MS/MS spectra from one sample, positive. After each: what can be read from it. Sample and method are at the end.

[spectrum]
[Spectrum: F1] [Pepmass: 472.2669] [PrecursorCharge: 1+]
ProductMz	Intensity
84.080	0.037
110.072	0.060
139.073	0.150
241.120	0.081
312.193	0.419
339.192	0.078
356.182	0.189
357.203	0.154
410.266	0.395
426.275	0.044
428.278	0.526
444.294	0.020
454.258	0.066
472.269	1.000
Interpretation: Ion C25H39NNaO6+, likely [M+Na]+ of C25H39NO6; structure open. Retention time: 9.4 min. Collision energy 32.

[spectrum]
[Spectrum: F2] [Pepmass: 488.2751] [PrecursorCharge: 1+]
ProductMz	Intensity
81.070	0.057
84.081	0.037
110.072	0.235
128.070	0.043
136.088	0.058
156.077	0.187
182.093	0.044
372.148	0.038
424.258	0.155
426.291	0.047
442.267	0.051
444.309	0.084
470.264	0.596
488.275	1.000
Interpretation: Fragments: 470.264 C26H36N3O5+, 156.077 C6H10N3O2+, 110.072 C5H8N3+. The ion is C26H38N3O6+. Retention time: 9.4 min. Collision energy 32.

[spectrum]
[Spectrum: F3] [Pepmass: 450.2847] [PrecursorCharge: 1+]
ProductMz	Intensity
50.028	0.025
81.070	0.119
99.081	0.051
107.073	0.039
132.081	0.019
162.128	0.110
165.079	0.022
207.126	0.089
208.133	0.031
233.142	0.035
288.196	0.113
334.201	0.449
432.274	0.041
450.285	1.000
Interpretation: Main product ions: 334.201 C19H28NO4+, 288.196 C18H26NO2+, 81.070 C6H9+. Ion formula probably C25H40NO6+. Retention time: 9.4 min. Collision energy 32.

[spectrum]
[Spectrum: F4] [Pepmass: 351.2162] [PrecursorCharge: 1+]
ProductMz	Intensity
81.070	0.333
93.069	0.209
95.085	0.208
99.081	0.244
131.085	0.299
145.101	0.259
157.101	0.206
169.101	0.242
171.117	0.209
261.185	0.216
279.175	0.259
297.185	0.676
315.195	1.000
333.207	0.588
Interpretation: Peaks explained: 333.207 C20H29O4+, 315.195 C20H27O3+, 297.185 C20H25O2+, 81.070 C6H9+. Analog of PGB1 (CCCCCC(O)C=CC1=C(CCCCCCC(=O)O)C(=O)CC1); mass difference +13.9793, +O -H2. Likely C20H30O5, observed as [M+H]+. Treat the relationship as a lead only. Retention time: 9.4 min. Collision energy 32.

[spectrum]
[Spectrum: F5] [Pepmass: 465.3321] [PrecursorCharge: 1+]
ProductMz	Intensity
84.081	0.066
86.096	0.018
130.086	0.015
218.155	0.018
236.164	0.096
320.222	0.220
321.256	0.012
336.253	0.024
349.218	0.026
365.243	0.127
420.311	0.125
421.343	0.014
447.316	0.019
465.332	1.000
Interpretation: Fragment formulas: 420.311 C25H42NO4+, 365.243 C20H33N2O4+, 320.222 C19H30NO3+, 236.164 C14H22NO2+. Ion formula probably C26H45N2O5+. Retention time: 9.4 min. Collision energy 32.

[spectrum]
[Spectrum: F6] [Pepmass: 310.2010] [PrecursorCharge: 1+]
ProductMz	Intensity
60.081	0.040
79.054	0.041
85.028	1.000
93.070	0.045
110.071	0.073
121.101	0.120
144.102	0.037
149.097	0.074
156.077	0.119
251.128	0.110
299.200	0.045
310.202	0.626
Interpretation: Main product ions: 251.128 C14H19O4+, 121.101 C9H13+, 85.028 C4H5O2+. Level 3: CAR 10:3 | C17H27NO4 | [M+H]+. Double-bond position and branching are not determined. Retention time: 9.4 min. Collision energy 32.

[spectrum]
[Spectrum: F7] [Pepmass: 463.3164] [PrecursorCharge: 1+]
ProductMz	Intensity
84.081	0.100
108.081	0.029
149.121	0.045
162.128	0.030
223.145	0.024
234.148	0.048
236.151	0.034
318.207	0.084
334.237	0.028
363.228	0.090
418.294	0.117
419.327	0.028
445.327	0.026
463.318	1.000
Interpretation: Fragments: 418.294 C25H40NO4+, 363.228 C20H31N2O4+, 84.081 C5H10N+. Ion formula probably C26H43N2O5+. Retention time: 9.4 min. Collision energy 32.

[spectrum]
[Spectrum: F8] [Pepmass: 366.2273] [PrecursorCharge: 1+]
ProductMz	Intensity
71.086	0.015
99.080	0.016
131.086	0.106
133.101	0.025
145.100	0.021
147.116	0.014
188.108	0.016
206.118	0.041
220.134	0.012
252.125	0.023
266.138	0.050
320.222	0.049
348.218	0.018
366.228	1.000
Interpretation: Peaks explained: 320.222 C19H30NO3+, 266.138 C14H20NO4+, 206.118 C12H16NO2+, 131.086 C10H11+. The ion is C20H32NO5+. Retention time: 9.4 min. Collision energy 32.

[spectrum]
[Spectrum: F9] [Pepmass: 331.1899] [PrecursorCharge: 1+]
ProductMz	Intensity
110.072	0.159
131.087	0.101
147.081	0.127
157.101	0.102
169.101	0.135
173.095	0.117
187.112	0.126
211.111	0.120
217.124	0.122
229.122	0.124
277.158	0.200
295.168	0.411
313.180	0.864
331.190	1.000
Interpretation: Fragments: 313.180 C20H25O3+, 295.168 C20H23O2+, 277.158 C20H21O+, 169.101 C13H13+. The ion is C20H27O4+. Retention time: 9.5 min. Collision energy 32.

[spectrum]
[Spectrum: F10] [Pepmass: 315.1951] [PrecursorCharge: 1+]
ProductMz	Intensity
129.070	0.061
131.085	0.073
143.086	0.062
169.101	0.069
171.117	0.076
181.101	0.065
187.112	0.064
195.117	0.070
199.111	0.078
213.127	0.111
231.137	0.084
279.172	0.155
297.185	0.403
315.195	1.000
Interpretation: Main product ions: 297.185 C20H25O2+, 213.127 C15H17O+, 199.111 C14H15O+, 171.117 C13H15+. The ion is C20H27O3+. Retention time: 9.5 min. Collision energy 32.
Structure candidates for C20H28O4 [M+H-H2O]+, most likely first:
- 0.15 PGB3 (LMFA03010141), CCC=CCC(O)C=CC1=C(CC=CCCCC(=O)O)C(=O)CC1
- 0.85 not listed

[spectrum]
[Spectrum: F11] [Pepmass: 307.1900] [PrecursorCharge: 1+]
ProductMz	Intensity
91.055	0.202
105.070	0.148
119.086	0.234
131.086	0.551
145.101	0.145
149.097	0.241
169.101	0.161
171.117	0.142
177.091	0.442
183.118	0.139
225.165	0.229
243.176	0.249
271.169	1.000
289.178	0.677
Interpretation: The ion is C18H27O4+. Retention time: 9.5 min. Collision energy 32.

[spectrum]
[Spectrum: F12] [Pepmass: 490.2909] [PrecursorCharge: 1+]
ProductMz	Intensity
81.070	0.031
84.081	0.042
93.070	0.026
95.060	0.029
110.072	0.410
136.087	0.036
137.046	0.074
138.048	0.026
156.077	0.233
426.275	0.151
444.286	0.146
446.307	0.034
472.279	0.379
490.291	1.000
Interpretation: Assigned ions: 426.275 C25H36N3O3+, 156.077 C6H10N3O2+, 110.072 C5H8N3+. The ion is C26H40N3O6+. Retention time: 9.5 min. Collision energy 32.

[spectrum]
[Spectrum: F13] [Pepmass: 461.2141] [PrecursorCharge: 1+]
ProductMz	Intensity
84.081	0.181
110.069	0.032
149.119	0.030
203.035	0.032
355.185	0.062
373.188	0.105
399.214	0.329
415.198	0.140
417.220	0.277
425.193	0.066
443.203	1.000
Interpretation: Main product ions: 443.203 C21H27N6O5+, 425.193 C21H25N6O4+, 399.214 C20H27N6O3+, 373.188 C19H25N4O4+, 84.081 C5H10N+. Precursor ion composition C21H29N6O6+; no structure assigned. Retention time: 9.5 min. Collision energy 32.

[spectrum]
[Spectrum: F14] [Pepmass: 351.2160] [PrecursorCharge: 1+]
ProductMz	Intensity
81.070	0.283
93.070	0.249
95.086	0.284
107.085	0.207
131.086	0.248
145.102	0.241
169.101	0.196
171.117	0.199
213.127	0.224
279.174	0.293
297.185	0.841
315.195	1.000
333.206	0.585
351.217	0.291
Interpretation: Ion C20H31O5+, likely [M+H]+ of C20H30O5; structure open. Retention time: 9.5 min. Collision energy 32.

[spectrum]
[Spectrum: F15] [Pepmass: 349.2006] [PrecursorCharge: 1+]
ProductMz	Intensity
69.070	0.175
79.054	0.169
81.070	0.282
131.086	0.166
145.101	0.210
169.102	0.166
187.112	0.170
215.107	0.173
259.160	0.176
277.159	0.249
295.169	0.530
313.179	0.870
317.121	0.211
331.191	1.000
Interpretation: Fragments: 331.191 C20H27O4+, 313.179 C20H25O3+, 295.169 C20H23O2+, 81.070 C6H9+. Ion C20H29O5+, likely [M+H]+ of C20H28O5; structure open. Retention time: 9.5 min. Collision energy 32.

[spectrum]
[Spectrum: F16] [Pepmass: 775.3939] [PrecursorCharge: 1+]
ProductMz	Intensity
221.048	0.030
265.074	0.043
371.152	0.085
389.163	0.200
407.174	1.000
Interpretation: No confident match or formula. Retention time: 9.5 min. Collision energy 32.

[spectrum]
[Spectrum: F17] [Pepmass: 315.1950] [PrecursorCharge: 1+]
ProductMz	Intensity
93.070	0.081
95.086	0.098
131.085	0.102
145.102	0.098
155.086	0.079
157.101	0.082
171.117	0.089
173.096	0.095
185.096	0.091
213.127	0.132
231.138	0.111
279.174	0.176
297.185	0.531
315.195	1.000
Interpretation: Main product ions: 297.185 C20H25O2+, 279.174 C20H23O+, 231.138 C15H19O2+, 213.127 C15H17O+, 145.102 C11H13+, 131.085 C10H11+. The ion is C20H27O3+. Retention time: 9.5 min. Collision energy 32.

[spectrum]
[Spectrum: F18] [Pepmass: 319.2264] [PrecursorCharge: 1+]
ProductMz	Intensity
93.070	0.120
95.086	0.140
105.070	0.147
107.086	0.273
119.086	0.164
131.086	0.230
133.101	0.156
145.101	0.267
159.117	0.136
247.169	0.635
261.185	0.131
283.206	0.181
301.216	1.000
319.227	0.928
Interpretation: The ion is C20H31O3+. Retention time: 9.5 min. Collision energy 32.

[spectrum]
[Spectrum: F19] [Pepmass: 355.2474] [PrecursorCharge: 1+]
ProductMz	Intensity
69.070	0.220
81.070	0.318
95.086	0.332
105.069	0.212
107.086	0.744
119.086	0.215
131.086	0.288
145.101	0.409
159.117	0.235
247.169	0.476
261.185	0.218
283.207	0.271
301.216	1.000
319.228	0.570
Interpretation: Peaks explained: 319.228 C20H31O3+, 301.216 C20H29O2+, 145.101 C11H13+, 107.086 C8H11+, 95.086 C7H11+, 81.070 C6H9+. The ion is C20H35O5+. Retention time: 9.5 min. Collision energy 32.
Structure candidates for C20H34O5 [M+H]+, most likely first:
- 0.06 CC1CCC2(CO)C(C(=O)O)=CCCC2C1(C)CCC(CO)CCO
- 0.05 dinoprost, CCCCCC(O)C=CC1C(O)CC(O)C1CC=CCCCC(=O)O
- 0.89 not listed

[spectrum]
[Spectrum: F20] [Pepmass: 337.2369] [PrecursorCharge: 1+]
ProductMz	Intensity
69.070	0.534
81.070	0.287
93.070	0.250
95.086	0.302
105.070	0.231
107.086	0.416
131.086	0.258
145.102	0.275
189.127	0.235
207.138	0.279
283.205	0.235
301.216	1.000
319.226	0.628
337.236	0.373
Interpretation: Main product ions: 319.226 C20H31O3+, 301.216 C20H29O2+. The ion is C20H33O4+. Retention time: 9.6 min. Collision energy 32.

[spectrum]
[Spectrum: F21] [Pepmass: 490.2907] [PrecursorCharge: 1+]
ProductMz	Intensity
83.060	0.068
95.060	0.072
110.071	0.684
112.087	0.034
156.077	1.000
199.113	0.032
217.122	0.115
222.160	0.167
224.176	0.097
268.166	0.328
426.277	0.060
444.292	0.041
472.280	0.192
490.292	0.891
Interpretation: Assigned ions: 268.166 C13H22N3O3+, 156.077 C6H10N3O2+, 110.071 C5H8N3+. The ion is C26H40N3O6+. Retention time: 9.6 min. Collision energy 32.

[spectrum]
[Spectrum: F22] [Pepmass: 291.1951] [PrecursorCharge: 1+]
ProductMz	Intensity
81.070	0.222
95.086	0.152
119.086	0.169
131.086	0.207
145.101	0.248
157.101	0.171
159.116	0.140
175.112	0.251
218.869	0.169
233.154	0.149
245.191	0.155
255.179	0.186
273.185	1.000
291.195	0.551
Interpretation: Fragments: 273.185 C18H25O2+, 175.112 C12H15O+, 145.101 C11H13+. The ion is C18H27O3+. Retention time: 9.6 min. Collision energy 32.

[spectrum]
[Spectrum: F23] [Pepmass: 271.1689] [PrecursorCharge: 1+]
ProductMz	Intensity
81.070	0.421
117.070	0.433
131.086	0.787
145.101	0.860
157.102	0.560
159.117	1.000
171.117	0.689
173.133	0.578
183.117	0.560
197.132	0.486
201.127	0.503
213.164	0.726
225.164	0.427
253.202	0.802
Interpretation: Peaks explained: 159.117 C12H15+, 145.101 C11H13+, 131.086 C10H11+. The ion is C18H23O2+. Retention time: 9.6 min. Collision energy 32.

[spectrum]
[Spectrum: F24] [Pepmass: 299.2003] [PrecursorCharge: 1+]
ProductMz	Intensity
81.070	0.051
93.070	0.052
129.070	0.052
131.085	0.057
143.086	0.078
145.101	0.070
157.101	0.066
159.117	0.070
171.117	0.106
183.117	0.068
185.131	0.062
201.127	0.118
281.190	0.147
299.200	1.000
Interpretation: Main product ions: 281.190 C20H25O+, 201.127 C14H17O+, 171.117 C13H15+, 143.086 C11H11+. The ion is C20H27O2+. Retention time: 9.6 min. Collision energy 32.

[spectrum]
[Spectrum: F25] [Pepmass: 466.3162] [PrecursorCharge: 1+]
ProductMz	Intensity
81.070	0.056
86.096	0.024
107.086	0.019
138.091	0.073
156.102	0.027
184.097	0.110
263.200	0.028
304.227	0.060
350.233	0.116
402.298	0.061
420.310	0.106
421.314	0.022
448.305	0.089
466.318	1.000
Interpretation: Fragments: 420.310 C25H42NO4+, 350.233 C20H32NO4+, 184.097 C9H14NO3+. The ion is C26H44NO6+. Retention time: 9.6 min. Collision energy 32.

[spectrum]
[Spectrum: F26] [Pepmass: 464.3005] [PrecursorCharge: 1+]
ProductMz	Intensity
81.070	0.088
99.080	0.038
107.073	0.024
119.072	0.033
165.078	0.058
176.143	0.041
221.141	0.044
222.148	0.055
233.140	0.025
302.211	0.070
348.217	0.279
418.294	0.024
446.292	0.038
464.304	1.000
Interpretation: Assigned ions: 348.217 C20H30NO4+, 81.070 C6H9+. The ion is C26H42NO6+. Retention time: 9.6 min. Collision energy 32.

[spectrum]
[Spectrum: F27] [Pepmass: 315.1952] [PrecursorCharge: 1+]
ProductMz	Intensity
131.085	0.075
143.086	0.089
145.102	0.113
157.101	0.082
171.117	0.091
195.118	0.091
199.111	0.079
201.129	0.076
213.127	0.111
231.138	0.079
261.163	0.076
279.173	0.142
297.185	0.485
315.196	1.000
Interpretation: Main product ions: 297.185 C20H25O2+, 145.102 C11H13+. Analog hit: Prostaglandin E2 | CCCCCC(O)C=CC1C(O)CC(=O)C1CC=CCCCC(=O)O | [M+H-2H2O]+ | delta -2.0157 | -H2. Ion formula C20H27O3+. Treat the relationship as a lead only. Retention time: 9.6 min. Collision energy 32.

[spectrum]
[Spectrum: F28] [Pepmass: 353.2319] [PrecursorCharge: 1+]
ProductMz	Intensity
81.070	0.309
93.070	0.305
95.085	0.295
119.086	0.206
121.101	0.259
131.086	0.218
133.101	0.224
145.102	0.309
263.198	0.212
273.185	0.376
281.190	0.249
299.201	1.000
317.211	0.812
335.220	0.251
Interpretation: Fragment formulas: 317.211 C20H29O3+, 299.201 C20H27O2+, 273.185 C18H25O2+, 145.102 C11H13+, 93.070 C7H9+, 81.070 C6H9+. The ion is C20H33O5+. Retention time: 9.6 min. Collision energy 32.

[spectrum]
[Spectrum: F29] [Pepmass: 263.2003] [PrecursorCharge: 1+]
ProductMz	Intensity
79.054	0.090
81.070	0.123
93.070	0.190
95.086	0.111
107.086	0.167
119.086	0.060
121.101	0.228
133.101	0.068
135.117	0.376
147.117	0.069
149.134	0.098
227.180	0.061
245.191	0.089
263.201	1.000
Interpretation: Main product ions: 135.117 C10H15+, 121.101 C9H13+, 107.086 C8H11+, 95.086 C7H11+, 93.070 C7H9+, 81.070 C6H9+. The ion is C17H27O2+. Retention time: 9.6 min. Collision energy 32.

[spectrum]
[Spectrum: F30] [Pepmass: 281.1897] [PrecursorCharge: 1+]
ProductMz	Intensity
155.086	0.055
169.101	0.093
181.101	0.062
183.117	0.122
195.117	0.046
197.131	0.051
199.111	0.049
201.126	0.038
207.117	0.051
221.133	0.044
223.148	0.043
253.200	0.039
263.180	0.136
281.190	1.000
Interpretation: Main product ions: 263.180 C20H23+, 207.117 C16H15+, 183.117 C14H15+, 181.101 C14H13+, 169.101 C13H13+, 155.086 C12H11+. The ion is C20H25O+. Retention time: 9.6 min. Collision energy 32.

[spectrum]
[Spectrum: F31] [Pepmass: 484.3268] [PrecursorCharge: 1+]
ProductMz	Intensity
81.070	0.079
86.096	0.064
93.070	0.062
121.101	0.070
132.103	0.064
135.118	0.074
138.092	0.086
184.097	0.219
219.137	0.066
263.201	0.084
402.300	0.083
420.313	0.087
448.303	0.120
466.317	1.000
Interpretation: Peaks explained: 466.317 C26H44NO6+, 184.097 C9H14NO3+. Ion C26H46NO7+, likely [M+H]+ of C26H45NO7; structure open. Retention time: 9.6 min. Collision energy 32.

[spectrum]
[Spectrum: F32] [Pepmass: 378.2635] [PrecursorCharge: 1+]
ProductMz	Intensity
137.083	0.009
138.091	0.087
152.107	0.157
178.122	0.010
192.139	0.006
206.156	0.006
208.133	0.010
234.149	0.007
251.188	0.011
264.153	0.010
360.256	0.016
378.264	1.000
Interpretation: Main product ions: 208.133 C12H18NO2+, 152.107 C9H14NO+, 138.091 C8H12NO+. The ion is C22H36NO4+. Retention time: 9.6 min. Collision energy 32.

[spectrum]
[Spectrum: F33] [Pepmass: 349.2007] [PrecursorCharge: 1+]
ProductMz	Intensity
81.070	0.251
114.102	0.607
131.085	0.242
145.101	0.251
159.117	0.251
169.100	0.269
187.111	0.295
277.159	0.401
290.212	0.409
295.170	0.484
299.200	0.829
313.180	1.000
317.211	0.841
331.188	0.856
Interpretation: Fragment formulas: 313.180 C20H25O3+, 295.170 C20H23O2+, 277.159 C20H21O+, 187.111 C13H15O+. The ion is C20H29O5+. Retention time: 9.6 min. Collision energy 32.

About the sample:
Organism or sample type: Homo sapiens
Acquired on: Thermo Q Exactive HF-X Orbitrap
Study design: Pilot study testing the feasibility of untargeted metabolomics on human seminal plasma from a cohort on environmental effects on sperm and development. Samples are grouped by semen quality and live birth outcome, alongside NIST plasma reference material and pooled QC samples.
Birth outcome: Live birth
Material: seminal plasma
Clinical group: normal semen quality
Sample metadata: seminal quality: NSQ
Project: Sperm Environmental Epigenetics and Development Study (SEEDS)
